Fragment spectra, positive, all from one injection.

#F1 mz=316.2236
84.0811 : 32
86.0966 : 954 C5H12N+
129.1026 : 36
132.1020 : 95 C6H14NO2+
144.0809 : 20
157.1337 : 999 C8H17N2O+
185.1286 : 317 C9H17N2O2+
245.1862 : 50 C12H25N2O3+ (loss of C3H5NO)
Annotation: Likely formula C15H29N3O4 ([M+H]+, ion C15H30N3O4+). (p = 0.99). Retention 2.5 min.
Chance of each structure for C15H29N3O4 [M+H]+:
8% Ala-Ile-Ile, CCC(C)C(NC(=O)C(NC(=O)C(C)N)C(C)CC)C(=O)O
6% Ala-Ile-Leu, CCC(C)C(NC(=O)C(C)N)C(=O)NC(CC(C)C)C(=O)O
5% Ala-Leu-Ile, CCC(C)C(NC(=O)C(CC(C)C)NC(=O)C(C)N)C(=O)O
3% Ala-Leu-Leu, CC(C)CC(NC(=O)C(CC(C)C)NC(=O)C(C)N)C(=O)O
78% other

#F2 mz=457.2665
84.0809 : 29
86.0966 : 162 C5H12N+
116.0708 : 25
127.0863 : 28
129.1023 : 38
155.0817 : 50 C7H11N2O2+
183.1493 : 59 C10H19N2O+
201.1236 : 204 C9H17N2O3+
229.1185 : 39
229.1551 : 999 C11H21N2O3+
261.1270 : 71
Annotation: Likely formula C21H36N4O7 ([M+H]+, ion C21H37N4O7+). Likely class: Polypeptides. (p = 0.96). Retention 2.5 min.

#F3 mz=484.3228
84.0809 : 21 C5H10N+
86.0966 : 35 C5H12N+
112.0870 : 88 C5H10N3+
115.0867 : 23 C5H11N2O+
124.9545 : 18
129.1024 : 28 C6H13N2O+
140.0822 : 43 C6H10N3O+
157.1086 : 126 C6H13N4O+
169.0958 : 21
169.1337 : 202 C9H17N2O+
197.1289 : 114 C10H17N2O2+
211.1556 : 325 C10H19N4O+
215.1391 : 71 C10H19N2O3+
228.1823 : 137 C10H22N5O+
229.1549 : 187 C11H21N2O3+
239.1498 : 46 C11H19N4O2+
256.1768 : 82 C11H22N5O2+
328.2226 : 93 C16H30N3O4+
371.2415 : 88 C16H31N6O4+
460.8917 : 20
484.3241 : 999 C22H42N7O5+ (precursor)
Annotation: Likely formula C22H41N7O5 ([M+H]+, ion C22H42N7O5+). (p = 0.99). Retention 2.6 min.
Chance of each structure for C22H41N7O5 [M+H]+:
8% CCC(C)C(NC(=O)C1CCCN1C(=O)C(NC(=O)C(N)CCCNC(=N)N)C(C)C)C(=O)O (in silico)
7% CC(C)CC(NC(=O)C1CCCN1C(=O)C(NC(=O)C(N)CCCNC(=N)N)C(C)C)C(=O)O (in silico)
85% other

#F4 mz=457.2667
86.0966 : 510 C5H12N+
100.8494 : 28
116.0708 : 151 C5H10NO2+
120.0810 : 35
129.1022 : 56 C6H13N2O+
140.0674 : 29
179.9956 : 25
183.1484 : 61 C10H19N2O+
184.0975 : 27
201.1234 : 497 C9H17N2O3+
209.2184 : 27
229.1196 : 300
229.1549 : 999 C11H21N2O3+
342.2018 : 40
Annotation: Likely formula C21H36N4O7 ([M+H]+, ion C21H37N4O7+). Likely class: Polypeptides. (p = 0.95). Retention 2.6 min.

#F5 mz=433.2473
86.0966 : 233 C5H12N+
98.0602 : 28
120.0808 : 93 C8H10N+
126.0553 : 24
127.0864 : 122 C6H11N2O+
132.0807 : 22
136.0760 : 44 C8H10NO+
155.0815 : 445 C7H11N2O2+
159.0918 : 93 C10H11N2+
166.0866 : 76 C9H12NO2+
170.0602 : 69 C11H8NO+
173.0927 : 33
177.1023 : 34
183.1492 : 250 C10H19N2O+
201.1230 : 25
211.1442 : 168 C11H19N2O2+
223.1080 : 144 C11H15N2O3+
268.1660 : 37
285.0873 : 29
320.1229 : 50
320.1609 : 999 C16H22N3O4+
433.2465 : 359 C22H33N4O5+ (precursor)
Annotation: Likely formula C22H32N4O5 ([M+H]+, ion C22H33N4O5+). Likely class: Polypeptides. (p = 0.97). Retention 2.6 min.

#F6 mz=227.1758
84.9598 : 57
86.0966 : 999 C5H12N+
90.9768 : 161
98.0966 : 46 C6H12N+
114.0915 : 151 C6H12NO+
154.1593 : 200 C10H20N+ (loss of C2H3NO2)
162.0077 : 26
163.0031 : 29
182.1542 : 367 C11H20NO+ (loss of CH3NO)
199.1808 : 152 C11H23N2O+ (loss of CO)
227.1754 : 798 C12H23N2O2+ (precursor)
Annotation: Likely formula C12H22N2O2 ([M+H]+, ion C12H23N2O2+). Likely class: Carboxylic acids and derivatives. (p = 0.96). Retention 3.0 min.
Chance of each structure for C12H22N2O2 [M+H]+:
51% Cyclo(L-leucyl-leucyl), CC(C)CC1NC(=O)C(CC(C)C)NC1=O
4% Cyclo-(Leu-Ile), CCC(C)C1N=C(O)C(CC(C)C)N=C1O
45% other

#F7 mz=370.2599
79.0546 : 32 C6H7+
81.0702 : 99 C6H9+
86.0966 : 46
93.0699 : 87 C7H9+
95.0857 : 81 C7H11+
102.0551 : 414 C4H8NO2+
106.0500 : 95
107.0857 : 43 C8H11+
109.1016 : 45 C8H13+
120.0657 : 999 C4H10NO3+
121.1011 : 32 C9H13+
123.1171 : 38 C9H15+
133.1012 : 66
135.1168 : 60 C10H15+
149.1331 : 115 C11H17+
159.1169 : 101
173.1328 : 43
177.1280 : 41 C12H17O+
215.1798 : 115
233.1903 : 57 C16H25O+
334.2388 : 67
352.2482 : 122 C20H34NO4+ (loss of H2O)
Annotation: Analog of FA 16:1 amide of threonine; mass difference +13.9793, +O -H2. That gives C20H35NO5 ([M+H]+). Suggests CH2 oxidized to a carbonyl. The link is tentative. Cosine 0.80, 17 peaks. Retention 3.4 min.

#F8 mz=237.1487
81.0703 : 137 C6H9+
83.0855 : 110 C6H11+
93.0699 : 125 C7H9+
95.0854 : 87 C7H11+
107.0859 : 88 C8H11+
109.1009 : 92 C8H13+
111.0078 : 468 C5H3O3+
111.0805 : 116 C7H11O+
121.1012 : 142 C9H13+
127.0391 : 187 C6H7O3+
135.1171 : 134 C10H15+
139.0391 : 556 C7H7O3+ (loss of C7H14)
147.1166 : 83 C11H15+ (loss of C3H6O3)
149.1327 : 173 C11H17+ (loss of C3H4O3)
159.1172 : 151 C12H15+ (loss of C2H6O3)
167.0711 : 89 C9H11O3+ (loss of C5H10)
177.1279 : 224 C12H17O+ (loss of C2H4O2)
181.0849 : 82
195.1380 : 252 C12H19O2+ (loss of C2H2O)
213.1490 : 105
213.9228 : 130
237.1485 : 999 C14H21O3+ (precursor)
Annotation: Ion formula C14H21O3+; adduct and structure open. (p = 1.00). Retention 3.6 min.
Chance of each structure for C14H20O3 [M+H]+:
18% 4-hydroxy-6-(non-8-en-1-yl)-pyran-2-one, C=CCCCCCCCc1cc(O)cc(=O)o1
82% other

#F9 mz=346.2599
81.0701 : 23
88.0395 : 111 C3H6NO2+
106.0500 : 999 C3H8NO3+
109.1014 : 32
135.1168 : 26
310.2365 : 38
328.2487 : 125 C18H34NO4+ (loss of H2O)
Annotation: Likely formula C18H35NO5 ([M+H]+, ion C18H36NO5+). Likely class: Carboxylic acids and derivatives. (p = 1.00). Retention 4.1 min.

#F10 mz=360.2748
102.0550 : 350 C4H8NO2+
120.0656 : 999 C4H10NO3+
324.2537 : 48 C19H34NO3+ (loss of 2 H2O)
342.2641 : 134 C19H36NO4+ (loss of H2O)
Annotation: Likely formula C19H37NO5 ([M+H]+, ion C19H38NO5+). Likely class: Carboxylic acids and derivatives. (p = 0.99). Retention 4.2 min.
Chance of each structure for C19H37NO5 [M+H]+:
9% CC(O)C(NC(=O)CCCCCCCCCCCCCCO)C(=O)O (in silico)
5% CCCCCCCCCCCCC(O)CC(=O)NC(C(=O)O)C(C)O (in silico)
3% 4-hydroxy-2-(3-hydroxypentadecanoylamino)butanoic acid, CCCCCCCCCCCCC(O)CC(=O)NC(CCO)C(=O)O (in silico)
83% other

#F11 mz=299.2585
81.0700 : 187 C6H9+
83.0858 : 82 C6H11+
84.0810 : 49
85.1013 : 175 C6H13+
95.0858 : 258 C7H11+
97.1014 : 104 C7H13+
109.1014 : 119 C8H13+
111.1167 : 45 C8H15+
123.1170 : 93 C9H15+
124.0089 : 36
135.1701 : 28
137.1331 : 37 C10H17+
151.1481 : 50 C11H19+
156.9920 : 29
208.9557 : 32
243.2321 : 51 C15H31O2+ (loss of C3H4O)
293.6884 : 34
299.2586 : 999 C18H35O3+ (precursor)
Annotation: Precursor ion composition C18H35O3+; no structure assigned. Retention 4.7 min.

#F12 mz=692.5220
81.0700 : 195 C6H9+
83.0857 : 115 C6H11+
85.1013 : 71 C6H13+
95.0856 : 240 C7H11+
97.1013 : 151 C7H13+
100.0709 : 31
109.1013 : 161 C8H13+
111.1167 : 58 C8H15+
123.1171 : 129 C9H15+
147.0291 : 30
462.9922 : 34
501.1844 : 42
537.4858 : 222
551.5037 : 999 C35H67O4+
Annotation: Fragments are those of a phosphatidylethanolamine. Mass fits PE 32:0, C37H74NO8P, as [M+H]+. Retention 4.7 min.

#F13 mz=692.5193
81.0700 : 149 C6H9+
83.0857 : 106 C6H11+
85.1014 : 69 C6H13+
95.0857 : 269 C7H11+
97.1013 : 150 C7H13+
109.1013 : 132 C8H13+
111.1169 : 70 C8H15+
123.1170 : 44 C9H15+
166.1549 : 26
190.2374 : 25
207.8505 : 26
268.2624 : 39
537.4875 : 249 C34H65O4+
551.4176 : 47
551.5037 : 999 C35H67O4+
676.7013 : 30
Annotation: Ion formula C37H75NO8P+; adduct and structure open. Likely class: Glycerophospholipids. (p = 1.00). Retention 4.8 min.

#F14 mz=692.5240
81.0702 : 203 C6H9+
83.0858 : 162 C6H11+
85.1012 : 63 C6H13+
89.9463 : 23
95.0856 : 281 C7H11+
97.1016 : 135 C7H13+
109.1014 : 159 C8H13+
111.1168 : 60 C8H15+
123.1169 : 103 C9H15+
137.1327 : 54 C10H17+
215.1824 : 28
217.1078 : 32
268.2638 : 42 C17H34NO+
339.3734 : 26
537.4869 : 244 C34H65O4+
551.5043 : 999 C35H67O4+
675.7100 : 29
Annotation: Lipid: PE 32:0 (C37H74NO8P, [M+H]+). Retention 4.8 min.

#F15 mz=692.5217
81.0702 : 190 C6H9+
83.0858 : 147 C6H11+
85.1014 : 87 C6H13+
95.0856 : 262 C7H11+
97.1016 : 128 C7H13+
109.1011 : 136 C8H13+
111.1168 : 54 C8H15+
115.1265 : 24
123.1169 : 84 C9H15+
123.9102 : 21
137.1331 : 41 C10H17+
148.8244 : 22
268.2643 : 64 C17H34NO+
333.9314 : 27
537.4890 : 297 C34H65O4+
551.5034 : 999 C35H67O4+
590.5856 : 25
638.0228 : 26
Annotation: Fragments are those of a phosphatidylethanolamine. Mass fits PE 32:0, C37H74NO8P, as [M+H]+. Retention 4.8 min.

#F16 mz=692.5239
81.0702 : 201 C6H9+
83.0857 : 135 C6H11+
85.1014 : 88 C6H13+
95.0856 : 249 C7H11+
97.1013 : 122 C7H13+
109.1013 : 174 C8H13+
111.1170 : 76 C8H15+
123.1166 : 94 C9H15+
137.1324 : 50 C10H17+
151.1485 : 30
268.2627 : 45
299.2585 : 28
327.2903 : 22
537.4890 : 279 C34H65O4+
551.5038 : 999 C35H67O4+
Annotation: phosphatidylethanolamine; PE 32:0; C37H74NO8P; [M+H]+. Retention 4.9 min.

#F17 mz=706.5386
81.0700 : 163 C6H9+
83.0859 : 108 C6H11+
85.1013 : 69 C6H13+
91.9074 : 22
95.0857 : 191 C7H11+
97.1016 : 83 C7H13+
109.1013 : 127 C8H13+
111.1170 : 43 C8H15+
123.1170 : 66 C9H15+
137.1322 : 64 C10H17+
151.1481 : 21
551.5036 : 999 C35H67O4+
565.5197 : 79 C36H69O4+
655.1627 : 22
670.3751 : 21
Annotation: Ion formula C38H77NO8P+; adduct and structure open. Likely class: Glycerophospholipids. (p = 1.00). Retention 4.9 min.

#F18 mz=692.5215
81.0701 : 217 C6H9+
83.0858 : 127 C6H11+
85.1014 : 92 C6H13+
95.0857 : 286 C7H11+
97.1014 : 125 C7H13+
109.1013 : 165 C8H13+
111.1168 : 55 C8H15+
123.1170 : 103 C9H15+
137.1329 : 40 C10H17+
151.1485 : 21
268.2636 : 44 C17H34NO+
299.2608 : 24
537.4880 : 291 C34H65O4+
551.5038 : 999 C35H67O4+
Annotation: Level 3: PE 32:0 | C37H74NO8P | [M+H]+. Retention 4.9 min.

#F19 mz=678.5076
75.0692 : 22
81.0701 : 246 C6H9+
83.0856 : 112 C6H11+
85.1012 : 111 C6H13+
95.0856 : 315 C7H11+
97.1011 : 108 C7H13+
109.1014 : 170 C8H13+
111.1170 : 54 C8H15+
123.1171 : 116 C9H15+
123.1249 : 21
125.1322 : 35
137.1326 : 62 C10H17+
151.1489 : 26
156.1633 : 24
203.1535 : 22
268.2639 : 67 C17H34NO+
299.2587 : 52 C18H35O3+
523.3986 : 41
523.4725 : 512 C33H63O4+
537.4880 : 999 C34H65O4+
Annotation: Lipid: PE 31:0 (C36H72NO8P, [M+H]+). Retention 4.9 min.

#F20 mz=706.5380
81.0701 : 141 C6H9+
83.0856 : 92 C6H11+
85.1013 : 63 C6H13+
95.0856 : 230 C7H11+
97.1014 : 110 C7H13+
109.1013 : 137 C8H13+
111.1172 : 50 C8H15+
123.1170 : 57 C9H15+
137.1328 : 46 C10H17+
551.5040 : 999 C35H67O4+
565.5193 : 65 C36H69O4+
Annotation: Ion formula C38H77NO8P+; adduct and structure open. Likely class: Glycerophospholipids. (p = 1.00). Retention 5.0 min.

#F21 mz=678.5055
81.0701 : 216 C6H9+
83.0857 : 200 C6H11+
85.1014 : 136 C6H13+
95.0856 : 365 C7H11+
97.1013 : 134 C7H13+
109.1012 : 184 C8H13+
111.1170 : 84 C8H15+
123.1168 : 123 C9H15+
123.1246 : 22
125.1326 : 46 C9H17+
137.1329 : 105 C10H17+
151.1483 : 35
156.0428 : 22
268.2623 : 35
299.2568 : 31
389.8545 : 21
523.4724 : 619 C33H63O4+
524.8347 : 21
537.4878 : 999 C34H65O4+
663.2505 : 21
Annotation: [M+H]+ of PE 31:0, C36H72NO8P (rule-based lipid annotation). Retention 5.0 min.

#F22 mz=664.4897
81.0701 : 146 C6H9+
83.0858 : 121 C6H11+
85.1013 : 71 C6H13+
95.0855 : 250 C7H11+
97.1012 : 118 C7H13+
109.1012 : 115 C8H13+
111.1170 : 84 C8H15+
123.1169 : 69 C9H15+
137.1327 : 64 C10H17+
151.1480 : 30
212.0428 : 23
250.0116 : 22
268.2631 : 48 C17H34NO+
299.2574 : 26
489.6846 : 26
509.4572 : 205 C32H61O4+
523.4717 : 999 C33H63O4+
555.7499 : 35
Annotation: phosphatidylethanolamine; PE 30:0; C35H70NO8P; [M+H]+. Retention 5.0 min.

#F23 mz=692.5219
81.0701 : 200 C6H9+
83.0857 : 150 C6H11+
85.1013 : 94 C6H13+
95.0856 : 265 C7H11+
97.1012 : 128 C7H13+
109.1013 : 195 C8H13+
111.1168 : 60 C8H15+
123.1169 : 94 C9H15+
125.1323 : 23
137.1326 : 50 C10H17+
151.1486 : 25
268.2641 : 51 C17H34NO+
299.2579 : 29
327.2895 : 22
537.4878 : 356 C34H65O4+
551.5035 : 999 C35H67O4+
Annotation: Lipid: PE 32:0 (C37H74NO8P, [M+H]+). Retention 5.0 min.

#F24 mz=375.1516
84.0810 : 999 C5H10N+
88.0397 : 41 C3H6NO2+
98.9842 : 42
101.1075 : 50 C5H13N2+
103.0391 : 102 C4H7O3+
106.0499 : 160 C3H8NO3+
111.0915 : 50 C6H11N2+
129.1023 : 353 C6H13N2O+
130.0866 : 36
155.0108 : 115
186.1126 : 127 C9H16NO3+
186.2079 : 32
221.1491 : 61
266.0784 : 52
281.1472 : 35
283.1042 : 56 C11H15N4O5+ (loss of C3H8O3)
296.0172 : 34
340.1153 : 51 C14H18N3O7+ (loss of H2O + NH3)
357.1407 : 57 C14H21N4O7+ (loss of H2O)
357.2840 : 69
358.1285 : 72
375.1528 : 577 C14H23N4O8+ (precursor)
Annotation: C14H23N4O8+ fits the precursor and fragments; [M+H]+ of C14H22N4O8. Structure not assigned. Retention 5.0 min.

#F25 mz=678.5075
81.0701 : 206 C6H9+
83.0857 : 144 C6H11+
85.1013 : 102 C6H13+
95.0856 : 334 C7H11+
97.1012 : 139 C7H13+
109.1013 : 176 C8H13+
111.1168 : 74 C8H15+
123.1168 : 131 C9H15+
125.1326 : 33
137.1327 : 66 C10H17+
151.1477 : 25
239.2377 : 27
268.2636 : 32
299.2580 : 22
523.4721 : 641 C33H63O4+
537.4877 : 999 C34H65O4+
Annotation: [M+H]+ of PE 31:0, C36H72NO8P (rule-based lipid annotation). Only the total of carbons and double bonds is known. Retention 5.1 min.

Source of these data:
Organism or sample type: Bacillus subtilis
MS platform: Q Exactive
Dataset: Bacillus-Fungus interaction IV
